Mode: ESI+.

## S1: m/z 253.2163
- 55.0549 66 <C4H7+>
- 57.0706 30 <C4H9+>
- 67.0548 66 <C5H7+>
- 69.0705 91 <C5H9+>
- 79.0547 45 <C6H7+>
- 81.0704 100 <C6H9+>
- 83.0859 50 <C6H11+>
- 91.0546 41 <C7H7+>
- 93.0703 45 <C7H9+>
- 95.0859 87 <C7H11+>
- 97.1015 42 <C7H13+>
- 105.0700 34 <C8H9+>
- 107.0858 37 <C8H11+>
- 109.1013 37 <C8H13+>
- 119.0856 31 <C9H11+>
- 121.1011 33 <C9H13+>
- 136.0617 36
- 137.0595 48
Annotation: Composition C16H29O2+; not identified further. (p = 1.00). Retention 2.7 min.

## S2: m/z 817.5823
- 81.0704 8 <C6H9+>
- 93.0702 7 <C7H9+>
- 95.0859 9 <C7H11+>
- 105.0701 10 <C8H9+>
- 107.0857 11 <C8H11+>
- 119.0856 10 <C9H11+>
- 131.0856 7 <C10H11+>
- 133.1011 9 <C10H13+>
- 145.1011 12 <C11H13+>
- 147.1168 6 <C11H15+>
- 159.1167 11 <C12H15+>
- 199.1478 7 <C15H19+>
- 213.1636 11 <C16H21+>
- 337.2514 7 <C24H33O+>
- 355.2625 100 <C24H35O2+>
- 356.2657 23
- 373.2730 65 <C24H37O3+>
- 374.2766 15
Annotation: Composition C48H81O10+; not identified further. (p = 1.00). Retention 2.7 min.
Structure candidates for C24H40O5 [2M+H]+, most likely first: Muricholic acid, CC(CCC(=O)O)C1CCC2C3C(O)C(O)C4CC(O)CCC4(C)C3CCC12C 0.30; 3a,4b,7a-trihydroxy-5b-cholanoic acid, CC(CCC(=O)O)C1CCC2C3C(O)CC4C(O)C(O)CCC4(C)C3CCC12C 0.03; other 0.67

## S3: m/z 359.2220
- 55.0549 33 <C4H7+>
- 67.0548 52 <C5H7+>
- 69.0704 32 <C5H9+>
- 72.0813 29
- 79.0547 48 <C6H7+>
- 81.0703 65 <C6H9+>
- 85.0288 100 <C4H5O2+>
- 91.0546 56 <C7H7+>
- 93.0702 59 <C7H9+>
- 95.0859 50 <C7H11+>
- 105.0702 46 <C8H9+>
- 107.0857 33 <C8H11+>
- 116.0529 28
- 117.0700 29 <C9H9+>
- 119.0857 35 <C9H11+>
- 131.0855 34 <C10H11+>
- 145.1010 30 <C11H13+>
- 359.2214 27 <C22H31O4+ precursor>
Annotation: The ion is best explained as C22H31O4+. Retention 2.7 min.

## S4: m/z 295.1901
- 55.0550 21 <C4H7+>
- 57.0706 16
- 67.0548 31 <C5H7+>
- 69.0705 21 <C5H9+>
- 79.0547 20 <C6H7+>
- 81.0704 61 <C6H9+>
- 93.0703 20 <C7H9+>
- 95.0858 34 <C7H11+>
- 105.0701 14 <C8H9+>
- 107.0857 19 <C8H11+>
- 109.1014 16 <C8H13+>
- 111.0443 15 <C6H7O2+>
- 121.1014 16 <C9H13+>
- 123.0441 37 <C7H7O2+>
- 137.0596 100 <C8H9O2+>
- 277.1797 73 <C17H25O3+>
- 277.2155 17
- 278.1830 15
Annotation: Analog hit: FA 18:2;O3 | [M+H-2H2O]+ | delta +1.9793 | +O -CH2. (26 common, 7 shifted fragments) That gives C17H27O4+. Treat the relationship as a lead only. Retention 2.7 min.

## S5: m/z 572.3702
- 60.0814 11 <C3H10N+>
- 71.0735 4
- 86.0968 41 <C5H12N+>
- 87.1001 2
- 91.0547 1
- 98.9844 3
- 104.1072 51 <C5H14NO+>
- 105.1105 2
- 124.9998 26 <C2H6O4P+>
- 184.0732 100 <C5H15NO4P+>
- 185.0767 5
- 554.3598 2
- 572.3701 11 <C30H55NO7P+ precursor>
Annotation: Fragments are those of a lysophosphatidylcholine. Mass fits LPC 22:4, C30H54NO7P, as [M+H]+. Retention 3.0 min.

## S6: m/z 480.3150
- 75.0268 100 <C3H7S+>
- 81.0703 11 <C6H9+>
- 92.0532 15 <C3H10NS+>
- 93.0703 10 <C7H9+>
- 95.0859 13 <C7H11+>
- 104.1073 12 <C5H14NO+>
- 105.0701 10 <C8H9+>
- 126.0220 26 <C2H8NO3S+>
- 145.1010 11 <C11H13+>
- 157.1010 10 <C12H13+>
- 159.1168 10 <C12H15+>
- 209.1320 12 <C16H17+>
- 335.2361 12 <C24H31O+>
- 337.2518 16 <C24H33O+>
- 444.2925 14 <C27H42NO2S+>
- 462.2634 11
- 462.3079 13
- 480.3207 13 <C27H46NO4S+ precursor>
Annotation: Likely formula C27H45NO4S ([M+H]+, ion C27H46NO4S+). (p = 0.92). Retention 2.7 min.
Structure candidates for C27H45NO4S [M+H]+, most likely first: CSCCNC(=O)CCC(C)C1CCC2C3C(O)CC4CC(O)CCC4(C)C3CC(=O)C12C (in silico) 0.14; other 0.86

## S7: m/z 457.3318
- 67.0549 32 <C5H7+>
- 81.0704 68 <C6H9+>
- 93.0703 54 <C7H9+>
- 95.0859 100 <C7H11+>
- 105.0701 58 <C8H9+>
- 107.0857 71 <C8H11+>
- 109.1014 51 <C8H13+>
- 119.0856 76 <C9H11+>
- 121.1013 49 <C9H13+>
- 133.1012 51 <C10H13+>
- 145.1011 52 <C11H13+>
- 147.1167 50 <C11H15+>
- 159.1167 40 <C12H15+>
- 161.1323 37 <C12H17+>
- 173.1324 39 <C13H17+>
- 175.1480 32 <C13H19+>
- 187.1480 37 <C14H19+>
- 189.1637 32 <C14H21+>
Annotation: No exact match. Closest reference: Asiatic Acid, CC1CCC2(C(=O)O)CCC3(C)C(=CCC4C5(C)CC(O)C(O)C(C)(CO)C5CCC43C)C2C1C ([M+H-H2O]+ 471.3469), shifted by -14.0157 (-CH2). (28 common, 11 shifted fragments) That gives C29H45O4+. The scaffold is a hypothesis. Retention 2.7 min.

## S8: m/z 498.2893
- 67.0548 22 <C5H7+>
- 81.0704 40 <C6H9+>
- 86.0968 55 <C5H12N+>
- 93.0702 28 <C7H9+>
- 95.0859 34 <C7H11+>
- 104.1073 85 <C5H14NO+>
- 105.0702 31 <C8H9+>
- 107.0858 29 <C8H11+>
- 119.0856 27 <C9H11+>
- 124.9999 25
- 126.0220 100 <C2H8NO3S+>
- 145.1011 23 <C11H13+>
- 159.1167 26 <C12H15+>
- 184.0733 65 <C9H12O4+•>
- 319.2414 22 <C24H31+>
- 337.2517 57 <C24H33O+>
- 462.2664 91 <C26H40NO4S+>
- 463.2702 28
Annotation: Formula only (level 4): ion C26H44NO6S+; adduct uncertain. Retention 2.7 min.

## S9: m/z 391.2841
- 81.0704 34 <C6H9+>
- 85.0288 41
- 93.0703 22 <C7H9+>
- 95.0858 23 <C7H11+>
- 105.0701 22 <C8H9+>
- 107.0857 25 <C8H11+>
- 109.1013 21 <C8H13+>
- 119.0858 24 <C9H11+>
- 145.1011 83 <C11H13+>
- 147.1169 23 <C11H15+>
- 149.0231 23
- 149.1324 24 <C11H17+>
- 309.2568 100 <C23H33+>
- 310.2602 29
- 337.2512 26
- 355.2625 97 <C24H35O2+>
- 356.2654 24
- 373.2731 60 <C24H37O3+>
Annotation: Putatively 12-Ketolithocholic acid (C24H38O4, [M+H]+): CC(CCC(=O)O)C1CCC2C3CCC4CC(O)CCC4(C)C3CC(=O)C12C Isomers are not excluded. Retention 2.8 min.

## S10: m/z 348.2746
- 55.0550 14 <C4H7+>
- 67.0549 34 <C5H7+>
- 69.0704 13 <C5H9+>
- 79.0548 18 <C6H7+>
- 81.0704 32 <C6H9+>
- 91.0546 20 <C7H7+>
- 93.0702 23 <C7H9+>
- 95.0859 20 <C7H11+>
- 105.0702 19 <C8H9+>
- 107.0857 18 <C8H11+>
- 109.1013 25 <C8H13+>
- 119.0857 15 <C9H11+>
- 121.0649 17 <C8H9O+>
- 121.1014 13 <C9H13+>
- 137.0597 100 <C8H9O2+>
- 149.0594 13 <C9H9O2+>
- 155.1063 23 <C9H15O2+>
- 173.1171 21 <C9H17O3+>
Annotation: Composition C18H38NO5+; not identified further. (p = 0.99). Retention 2.6 min.

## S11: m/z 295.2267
- 55.0550 49 <C4H7+>
- 57.0706 37 <C4H9+>
- 67.0548 100 <C5H7+>
- 69.0704 43 <C5H9+>
- 71.0861 65 <C5H11+>
- 79.0547 52 <C6H7+>
- 81.0704 86 <C6H9+>
- 83.0860 36 <C6H11+>
- 91.0546 34 <C7H7+>
- 93.0702 63 <C7H9+>
- 95.0858 62 <C7H11+>
- 99.0807 41 <C6H11O+>
- 104.1072 28
- 107.0857 40 <C8H11+>
- 109.1014 38 <C8H13+>
- 121.1013 28 <C9H13+>
- 151.1116 34 <C10H15O+>
- 277.2156 84 <C18H29O2+>
Annotation: [M+H]+ of FA 18:3;O, C18H30O3; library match, given at the level the spectrum supports. The places of the oxygens and of any double bond are not determined. Retention 2.8 min.

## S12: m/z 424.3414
- 55.0549 6 <C4H7+>
- 57.0343 3
- 57.0705 3
- 60.0815 13 <C3H10N+>
- 67.0548 4
- 69.0705 9 <C5H9+>
- 81.0704 6 <C6H9+>
- 83.0860 6 <C6H11+>
- 84.0812 16 <C5H10N+>
- 85.0288 100 <C4H5O2+>
- 86.0322 5
- 95.0858 6 <C7H11+>
- 97.1015 4
- 98.9845 4
- 109.1014 3
- 144.1019 6 <C7H14NO2+>
- 252.2687 5 <C17H34N+>
- 424.3412 54 <C25H46NO4+ precursor>
Annotation: Composition C25H46NO4+; not identified further. (p = 0.99). Retention 3.0 min.

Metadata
Mass spectrometer: Q Exactive Plus
Run type: pooled QC
Method: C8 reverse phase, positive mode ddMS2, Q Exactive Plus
Data set: acute stage Chagas disease carnitine treatment, large intestine (positive mode)
